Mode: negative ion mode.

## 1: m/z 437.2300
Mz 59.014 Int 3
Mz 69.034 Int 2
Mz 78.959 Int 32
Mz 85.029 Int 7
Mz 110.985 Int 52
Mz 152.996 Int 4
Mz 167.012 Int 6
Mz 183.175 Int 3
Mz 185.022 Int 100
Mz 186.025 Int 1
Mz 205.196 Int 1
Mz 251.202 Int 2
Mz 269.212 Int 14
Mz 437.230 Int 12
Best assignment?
Unknown. CE 27.5.

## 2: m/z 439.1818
Mz 59.014 Int 100 C2H3O2-
Mz 71.014 Int 67 C3H3O2-
Mz 85.029 Int 12 C4H5O2-
Mz 89.024 Int 88 C3H5O3-
Mz 96.960 Int 20
Mz 101.024 Int 36 C4H5O3-
Mz 113.024 Int 21 C5H5O3-
Mz 119.035 Int 22 C4H7O4-
Mz 131.035 Int 12 C5H7O4-
Mz 149.045 Int 27 C5H9O5-
Mz 161.046 Int 9 C6H9O5-
Mz 179.056 Int 28 C6H11O6-
Mz 247.118 Int 28
Mz 379.160 Int 71
Which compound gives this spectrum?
Ion formula C18H31O12-; adduct and structure open. CE 27.5.

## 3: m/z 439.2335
Mz 59.014 Int 100 C2H3O2-
Mz 71.014 Int 3
Mz 73.029 Int 1
Mz 85.029 Int 2
Mz 96.960 Int 3
Mz 101.024 Int 3
Mz 113.024 Int 1
Mz 161.045 Int 2
Mz 397.222 Int 3
What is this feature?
Likely formula C23H36O8 ([M-H]-, ion C23H35O8-). CE 27.5.

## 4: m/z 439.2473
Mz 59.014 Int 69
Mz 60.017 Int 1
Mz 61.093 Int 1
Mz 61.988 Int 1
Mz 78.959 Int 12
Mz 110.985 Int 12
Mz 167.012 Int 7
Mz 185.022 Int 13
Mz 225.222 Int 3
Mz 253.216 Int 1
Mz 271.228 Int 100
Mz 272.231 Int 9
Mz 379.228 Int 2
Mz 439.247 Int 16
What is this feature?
Unknown. CE 27.5.

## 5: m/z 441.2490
Mz 59.014 Int 100 C2H3O2-
Mz 61.988 Int 3
Mz 92.928 Int 1
Mz 209.118 Int 1
Mz 289.181 Int 6 C18H25O3-
Mz 295.229 Int 3
Mz 307.192 Int 5 C18H27O4-
Best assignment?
Ion formula C23H37O8-; adduct and structure open. CE 27.5.

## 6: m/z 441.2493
Mz 59.014 Int 100 C2H3O2-
Mz 71.014 Int 12 C3H3O2-
Mz 73.029 Int 9 C3H5O2-
Mz 83.014 Int 3
Mz 85.029 Int 3
Mz 89.024 Int 6 C3H5O3-
Mz 93.035 Int 2
Mz 101.024 Int 9 C4H5O3-
Mz 113.024 Int 5 C5H5O3-
Mz 119.035 Int 2
Mz 119.050 Int 2
Mz 163.040 Int 3
Mz 173.046 Int 4 C7H9O5-
Mz 191.056 Int 3
Identity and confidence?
Ion formula C23H37O8-; adduct and structure open. CE 27.5.

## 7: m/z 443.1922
Mz 55.019 Int 2 C3H3O-
Mz 59.014 Int 36 C2H3O2-
Mz 71.014 Int 22 C3H3O2-
Mz 72.993 Int 2 C2HO3-
Mz 73.029 Int 4 C3H5O2-
Mz 83.014 Int 4 C4H3O2-
Mz 85.030 Int 8 C4H5O2-
Mz 89.024 Int 15 C3H5O3-
Mz 95.014 Int 2 C5H3O2-
Mz 99.009 Int 2 C4H3O3-
Mz 101.024 Int 18 C4H5O3-
Mz 113.024 Int 9 C5H5O3-
Mz 119.035 Int 6 C4H7O4-
Mz 443.192 Int 100 precursor
What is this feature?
Likely formula C21H32O10 ([M-H]-, ion C21H31O10-). CE 27.5.
Structure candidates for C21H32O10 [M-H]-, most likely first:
- dihydrophaseic acid 4-O-glucoside, CC(C=CC1(O)C2(C)COC1(C)CC(OC1OC(CO)C(O)C(O)C1O)C2)=CC(=O)O (0.16)
- something else (0.84)

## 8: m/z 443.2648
Mz 59.014 Int 100 C2H3O2-
Mz 60.017 Int 1
Mz 61.988 Int 6
Mz 96.960 Int 4
Mz 179.035 Int 1
Mz 209.119 Int 1
Mz 271.043 Int 1
Mz 285.057 Int 7
Mz 291.196 Int 4
Mz 309.207 Int 6
Mz 383.131 Int 3
Identity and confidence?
Ion formula C23H39O8-; adduct and structure open. CE 27.5.

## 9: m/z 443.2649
Mz 59.014 Int 100 C2H3O2-
Mz 61.988 Int 4
Mz 75.009 Int 1
Mz 96.960 Int 9
Mz 109.066 Int 1
Mz 135.045 Int 2
Mz 179.035 Int 1
Mz 209.118 Int 1
Mz 291.196 Int 4
Mz 309.207 Int 8
Which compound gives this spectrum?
Ion formula C23H39O8-; adduct and structure open. CE 27.5.

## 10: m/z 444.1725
Mz 59.014 Int 10 C2H3O2-
Mz 61.988 Int 100
Mz 71.014 Int 3
Mz 85.030 Int 1
Mz 89.024 Int 3
Mz 101.025 Int 1
Mz 113.024 Int 2
Mz 119.035 Int 1
Mz 179.056 Int 2
Mz 209.119 Int 3
Mz 269.045 Int 6
Mz 297.041 Int 3
Mz 325.035 Int 2
Mz 327.052 Int 1
What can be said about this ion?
Precursor ion composition C16H30NO13-; no structure assigned. CE 27.5.

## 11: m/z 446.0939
Mz 59.014 Int 5 C2H3O2-
Mz 61.988 Int 100
Mz 71.014 Int 2
Mz 96.960 Int 2
Mz 191.057 Int 1
Mz 209.082 Int 1
Mz 323.079 Int 1
Annotation?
Precursor ion composition C17H20NO13-; no structure assigned. CE 27.5.

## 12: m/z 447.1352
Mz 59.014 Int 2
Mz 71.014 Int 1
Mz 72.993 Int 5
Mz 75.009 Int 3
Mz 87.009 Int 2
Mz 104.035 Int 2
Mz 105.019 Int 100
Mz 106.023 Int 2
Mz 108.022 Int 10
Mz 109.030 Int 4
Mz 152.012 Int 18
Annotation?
No annotation. CE 27.5.

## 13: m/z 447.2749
Mz 59.014 Int 12 C2H3O2-
Mz 61.988 Int 10
Mz 69.034 Int 4
Mz 78.959 Int 4
Mz 96.960 Int 9
Mz 167.108 Int 2
Mz 179.144 Int 4 C12H19O-
Mz 195.139 Int 8 C12H19O2-
Mz 205.123 Int 10 C13H17O2-
Mz 211.134 Int 4 C12H19O3-
Mz 223.134 Int 100 C13H19O3-
Mz 224.137 Int 5
Mz 327.051 Int 8
Mz 357.061 Int 2
Best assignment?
Ion formula C26H39O6-; adduct and structure open. CE 27.5.

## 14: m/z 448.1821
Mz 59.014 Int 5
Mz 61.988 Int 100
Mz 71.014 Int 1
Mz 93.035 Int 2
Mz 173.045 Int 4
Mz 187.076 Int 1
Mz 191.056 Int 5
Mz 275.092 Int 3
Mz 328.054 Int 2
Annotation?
No confident match or formula. CE 27.5.

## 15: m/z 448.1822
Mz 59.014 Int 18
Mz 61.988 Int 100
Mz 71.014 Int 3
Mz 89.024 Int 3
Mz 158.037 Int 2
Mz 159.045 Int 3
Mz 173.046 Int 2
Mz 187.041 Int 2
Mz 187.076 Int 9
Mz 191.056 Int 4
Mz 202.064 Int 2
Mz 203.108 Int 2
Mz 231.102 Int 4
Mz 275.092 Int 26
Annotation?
No annotation. CE 27.5.

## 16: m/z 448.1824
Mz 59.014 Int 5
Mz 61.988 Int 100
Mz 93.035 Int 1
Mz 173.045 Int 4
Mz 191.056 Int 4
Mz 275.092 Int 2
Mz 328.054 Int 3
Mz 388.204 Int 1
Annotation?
Not annotated. CE 27.5.

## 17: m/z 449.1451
Mz 67.019 Int 10 C4H3O-
Mz 93.035 Int 64 C6H5O-
Mz 111.045 Int 11 C6H7O2-
Mz 133.030 Int 22 C8H5O2-
Mz 134.037 Int 58 C8H6O2-•
Mz 135.045 Int 38 C8H7O2-
Mz 137.024 Int 14 C7H5O3-
Mz 173.045 Int 100 C7H9O5-
Mz 178.027 Int 22 C9H6O4-•
Mz 191.056 Int 25 C7H11O6-
Mz 275.092 Int 58
Mz 308.090 Int 11 C15H16O7-•
Mz 352.080 Int 20
Mz 449.145 Int 35 precursor
Which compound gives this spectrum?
Likely formula C22H26O10 ([M-H]-, ion C22H25O10-). CE 27.5.

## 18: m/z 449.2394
Mz 59.014 Int 94 C2H3O2-
Mz 71.014 Int 23 C3H3O2-
Mz 85.030 Int 14 C4H5O2-
Mz 89.024 Int 16 C3H5O3-
Mz 93.035 Int 43 C6H5O-
Mz 101.024 Int 16 C4H5O3-
Mz 173.046 Int 100 C7H9O5-
Mz 187.076 Int 26 C12H11O2-
Mz 191.056 Int 95 C7H11O6-
Mz 231.103 Int 26 C14H15O3-
Mz 257.081 Int 11
Mz 275.093 Int 75
Mz 389.218 Int 48 C19H33O8-
Mz 449.243 Int 14 precursor
Identity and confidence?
Likely formula C19H34O8 ([M+CH3COO]-, ion C21H37O10-). CE 27.5.

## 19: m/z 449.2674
Mz 78.959 Int 5 O3P-
Mz 110.985 Int 3
Mz 167.012 Int 2
Mz 185.022 Int 3
Mz 281.249 Int 100 C18H33O2-
Mz 282.252 Int 8
Mz 449.267 Int 10 precursor
What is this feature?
Likely formula C22H43O7P ([M-H]-, ion C22H42O7P-). CE 27.5.
Structure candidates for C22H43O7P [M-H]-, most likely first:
- CCCCCCCCC=CCCCCCCCC(=O)OCC(O)COP(=O)(O)OC (0.47)
- CCCCCCCCC=CCCCCCCCC(=O)OC(CO)COP(=O)(O)OC (0.17)
- (2-methoxy-3-phosphonooxypropyl) (Z)-octadec-9-enoate, CCCCCCCCC=CCCCCCCCC(=O)OCC(COP(=O)(O)O)OC (0.04)
- something else (0.32)

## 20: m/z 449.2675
Mz 78.959 Int 4 O3P-
Mz 110.985 Int 3
Mz 167.012 Int 2
Mz 185.022 Int 3
Mz 281.249 Int 100 C18H33O2-
Mz 282.252 Int 7
Mz 449.267 Int 9 precursor
Annotation?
Likely formula C22H43O7P ([M-H]-, ion C22H42O7P-). CE 27.5.
Structure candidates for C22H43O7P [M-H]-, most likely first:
- CCCCCCCCC=CCCCCCCCC(=O)OCC(O)COP(=O)(O)OC (0.47)
- CCCCCCCCC=CCCCCCCCC(=O)OC(CO)COP(=O)(O)OC (0.17)
- (2-methoxy-3-phosphonooxypropyl) (Z)-octadec-9-enoate, CCCCCCCCC=CCCCCCCCC(=O)OCC(COP(=O)(O)O)OC (0.04)
- something else (0.32)

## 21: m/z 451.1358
Mz 59.014 Int 13 C2H3O2-
Mz 71.014 Int 23 C3H3O2-
Mz 88.040 Int 58 C3H6NO2-
Mz 96.960 Int 10
Mz 101.024 Int 9 C4H5O3-
Mz 115.004 Int 18 C4H3O4-
Mz 130.066 Int 14 C9H8N-
Mz 132.030 Int 44 C4H6NO4-
Mz 173.072 Int 83 C10H9N2O-
Mz 292.118 Int 8
Mz 335.125 Int 16 C16H19N2O6-
Mz 336.108 Int 13
Mz 433.125 Int 8
Mz 451.135 Int 100 precursor
What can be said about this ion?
Likely formula C20H24N2O10 ([M-H]-, ion C20H23N2O10-). CE 27.5.
Structure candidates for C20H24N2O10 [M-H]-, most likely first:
- O=C(O)CC(NC(=O)Cc1cn(C2OC(CO)C(O)C(O)C2O)c2ccccc12)C(=O)O (in silico) (0.22)
- something else (0.78)

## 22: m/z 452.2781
Mz 61.988 Int 1
Mz 78.959 Int 19 O3P-
Mz 140.012 Int 5 C2H7NO4P-
Mz 152.996 Int 2
Mz 196.038 Int 10
Mz 214.048 Int 2
Mz 255.233 Int 100
Mz 256.236 Int 7
Mz 452.278 Int 31 precursor
Annotation?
Level 3: LPE 16:0 | C21H44NO7P | [M-H]-. CE 27.5.

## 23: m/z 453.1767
Mz 59.014 Int 5 C2H3O2-
Mz 61.988 Int 3
Mz 67.019 Int 3
Mz 71.014 Int 4 C3H3O2-
Mz 93.035 Int 20 C6H5O-
Mz 111.045 Int 5 C6H7O2-
Mz 137.024 Int 3
Mz 139.077 Int 9 C8H11O2-
Mz 155.035 Int 3
Mz 173.045 Int 100 C7H9O5-
Mz 174.049 Int 3
Mz 205.123 Int 4
Mz 279.124 Int 9 C15H19O5-
Mz 453.180 Int 10 precursor
What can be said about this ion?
Likely formula C22H30O10 ([M-H]-, ion C22H29O10-). CE 27.5.

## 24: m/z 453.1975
Mz 59.014 Int 100 C2H3O2-
Mz 71.014 Int 28 C3H3O2-
Mz 73.029 Int 19 C3H5O2-
Mz 83.014 Int 6 C4H3O2-
Mz 85.029 Int 14 C4H5O2-
Mz 89.024 Int 9 C3H5O3-
Mz 99.009 Int 9 C4H3O3-
Mz 101.024 Int 30 C4H5O3-
Mz 113.024 Int 14 C5H5O3-
Mz 161.046 Int 13 C6H9O5-
Mz 279.147 Int 24 C12H23O7-
Mz 321.155 Int 13
Mz 411.187 Int 38
Mz 453.197 Int 75 precursor
What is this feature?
Likely formula C19H34O12 ([M-H]-, ion C19H33O12-). CE 27.5.

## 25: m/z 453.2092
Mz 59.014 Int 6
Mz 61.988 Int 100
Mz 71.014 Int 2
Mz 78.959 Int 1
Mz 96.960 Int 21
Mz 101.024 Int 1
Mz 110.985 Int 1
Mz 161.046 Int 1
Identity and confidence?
No annotation. CE 27.5.

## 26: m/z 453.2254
Mz 59.014 Int 1
Mz 78.959 Int 60 O3P-
Mz 96.970 Int 5 H2O4P-
Mz 150.979 Int 1
Mz 152.996 Int 96 C3H6O5P-
Mz 160.842 Int 5
Mz 171.006 Int 15 C3H8O6P-
Mz 225.186 Int 47 C14H25O2-
Mz 226.189 Int 3
Mz 227.033 Int 8 C6H12O7P-
Mz 245.043 Int 67
Mz 246.047 Int 2
Mz 418.077 Int 2
Mz 453.226 Int 100 precursor
Which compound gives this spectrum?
[M-H]- of LPG 14:1, C20H39O9P (rule-based lipid annotation). CE 27.5.

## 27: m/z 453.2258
Mz 55.902 Int 1
Mz 78.959 Int 49 O3P-
Mz 96.970 Int 5 H2O4P-
Mz 152.996 Int 72 C3H6O5P-
Mz 171.006 Int 20 C3H8O6P-
Mz 225.186 Int 71 C14H25O2-
Mz 226.189 Int 4
Mz 227.032 Int 6
Mz 245.043 Int 100 C6H14O8P-
Mz 246.045 Int 1
Mz 258.867 Int 1
Mz 411.027 Int 1
Mz 453.226 Int 58 precursor
Identity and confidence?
lysophosphatidylglycerol; LPG 14:1; C20H39O9P; [M-H]-. CE 27.5.

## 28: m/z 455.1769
Mz 59.014 Int 86 C2H3O2-
Mz 61.988 Int 17
Mz 71.014 Int 63 C3H3O2-
Mz 85.029 Int 13 C4H5O2-
Mz 89.024 Int 100 C3H5O3-
Mz 96.960 Int 19
Mz 101.024 Int 41 C4H5O3-
Mz 113.024 Int 20 C5H5O3-
Mz 119.035 Int 19 C4H7O4-
Mz 131.035 Int 23 C5H7O4-
Mz 149.046 Int 73 C5H9O5-
Mz 179.056 Int 15 C6H11O6-
Mz 191.055 Int 13
Mz 395.154 Int 51
Annotation?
Ion formula C18H31O13-; adduct and structure open. CE 27.5.

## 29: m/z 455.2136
Mz 59.014 Int 45 C2H3O2-
Mz 61.988 Int 7
Mz 71.014 Int 42 C3H3O2-
Mz 73.030 Int 18 C3H5O2-
Mz 83.014 Int 9 C4H3O2-
Mz 85.030 Int 22 C4H5O2-
Mz 89.024 Int 10 C3H5O3-
Mz 99.009 Int 7 C4H3O3-
Mz 101.024 Int 44 C4H5O3-
Mz 113.024 Int 22 C5H5O3-
Mz 161.046 Int 18 C6H9O5-
Mz 263.150 Int 100 C12H23O6-
Mz 395.192 Int 87
Mz 396.197 Int 7
Which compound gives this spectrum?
Likely formula C17H32O10 ([M+CH3COO]-, ion C19H35O12-). CE 27.5.

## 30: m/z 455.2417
Mz 78.959 Int 7 O3P-
Mz 109.066 Int 2
Mz 152.996 Int 15 C3H6O5P-
Mz 160.842 Int 1
Mz 162.839 Int 1
Mz 207.102 Int 2
Mz 211.134 Int 1
Mz 227.032 Int 3
Mz 227.202 Int 100 C14H27O2-
Mz 228.205 Int 5
Mz 455.241 Int 29 precursor
What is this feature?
LPG 14:0, C20H41O9P, [M-H]-; lysophosphatidylglycerol by its class-specific fragments. CE 27.5.

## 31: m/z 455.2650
Mz 59.014 Int 12 C2H3O2-
Mz 71.014 Int 16 C3H3O2-
Mz 78.959 Int 7
Mz 97.030 Int 9 C5H5O2-
Mz 109.066 Int 48 C7H9O-
Mz 152.996 Int 18
Mz 163.113 Int 24 C11H15O-
Mz 181.123 Int 11 C11H17O2-
Mz 183.139 Int 8 C11H19O2-
Mz 199.097 Int 20 C10H15O4-
Mz 207.103 Int 65 C12H15O3-
Mz 211.134 Int 34 C12H19O3-
Mz 225.113 Int 24 C12H17O4-
Mz 227.202 Int 100 C14H27O2-
What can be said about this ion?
Ion formula C24H39O8-; adduct and structure open. CE 27.5.

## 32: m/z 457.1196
Mz 59.014 Int 1
Mz 71.014 Int 31 C3H3O2-
Mz 89.024 Int 2
Mz 115.004 Int 100 C4H3O4-
Mz 116.007 Int 2
Mz 179.056 Int 1
Mz 341.109 Int 5 C12H21O11-
What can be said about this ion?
Ion formula C16H25O15-; adduct and structure open. CE 27.5.

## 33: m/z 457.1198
Mz 59.014 Int 1
Mz 71.014 Int 33 C3H3O2-
Mz 89.024 Int 2
Mz 115.004 Int 100 C4H3O4-
Mz 116.007 Int 2
Mz 179.056 Int 1
Mz 341.109 Int 4
Which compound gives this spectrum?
Ion formula C16H25O15-; adduct and structure open. CE 27.5.

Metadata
Study organism: Broussonetia papyrifera
MS platform: Q Exactive
Data set: Reference metabolome of Broussonetia papyrifera, several tissues, redundant spectra removed
